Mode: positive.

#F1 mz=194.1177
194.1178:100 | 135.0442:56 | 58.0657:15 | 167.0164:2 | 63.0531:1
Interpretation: Ion C11H16NO2+, likely [M+H]+ of C11H15NO2; structure open. (p = 0.91). RT 3 s.
Ranked candidates for C11H15NO2 [M+H]+: 0.22 1,3-Benzodioxolylbutanamine, CCC(N)Cc1ccc2c(c1)OCO2; 0.05 3-[[ethyl(methyl)amino]methyl]benzoic acid, CCN(C)Cc1cccc(C(=O)O)c1; 0.03 CNC(C)Cc1cccc(C(=O)O)c1 (in silico); 0.70 other
Assigned peaks: 58.0657 C3H8N+; 135.0442 C8H7O2+ loss of C3H9N; 194.1178 C11H16NO2+ (precursor)

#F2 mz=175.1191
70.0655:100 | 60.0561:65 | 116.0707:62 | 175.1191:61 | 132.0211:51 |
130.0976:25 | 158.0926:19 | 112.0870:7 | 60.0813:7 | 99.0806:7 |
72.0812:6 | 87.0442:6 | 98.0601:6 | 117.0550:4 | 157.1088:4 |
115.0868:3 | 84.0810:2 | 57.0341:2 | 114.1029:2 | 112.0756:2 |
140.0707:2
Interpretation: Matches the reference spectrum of Arginine. Formula C6H14N4O2, ion [M+H]+, structure N=C(N)NCCCC(N)C(=O)O. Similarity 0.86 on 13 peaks. RT 15 s.
Assigned peaks: 70.0655 C4H8N+; 72.0812 C4H10N+; 98.0601 C5H8NO+ loss of CH7N3O; 112.0870 C5H10N3+ loss of CH5NO2; 114.1029 C5H12N3+ loss of CH3NO2; 115.0868 C5H11N2O+ loss of CH4N2O; 116.0707 C5H10NO2+ from *CCCC(N)C(=O)O; 130.0976 C5H12N3O+ loss of CH3NO; 157.1088 C6H13N4O+ loss of H2O; 158.0926 C6H12N3O2+ loss of NH3; 175.1191 C6H15N4O2+ (precursor)

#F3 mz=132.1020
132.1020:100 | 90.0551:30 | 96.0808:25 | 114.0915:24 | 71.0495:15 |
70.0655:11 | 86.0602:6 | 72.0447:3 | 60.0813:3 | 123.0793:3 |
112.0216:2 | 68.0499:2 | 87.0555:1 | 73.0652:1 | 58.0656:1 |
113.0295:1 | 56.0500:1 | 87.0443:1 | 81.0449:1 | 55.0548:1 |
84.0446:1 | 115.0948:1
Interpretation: Ion C6H14NO2+, likely [M+H]+ of C6H13NO2; structure open. (p = 0.86). RT 15 s.
Assigned peaks: 60.0813 C3H10N+ loss of C3H4O2; 68.0499 C4H6N+ loss of C2H8O2; 70.0655 C4H8N+ loss of C2H6O2; 71.0495 C4H7O+ loss of C2H7NO; 72.0447 C3H6NO+ loss of C3H8O; 86.0602 C4H8NO+ loss of C2H6O; 90.0551 C3H8NO2+ loss of C3H6; 96.0808 C6H10N+ loss of 2 H2O; 114.0915 C6H12NO+ loss of H2O; 132.1020 C6H14NO2+ (precursor)

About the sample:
Sample origin: Mus musculus
Instrument: Q Exactive
Material: feces
Latitude and longitude as deposited: 40.10 N, 107.25 W
Social defeat: SD
Time: day 62
Treatment: vehicle (borate-buffered saline)
Strain: C57BL/6N
Method: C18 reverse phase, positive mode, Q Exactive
Setting: normal light:dark cycle
Project: ONR Primary - Stool
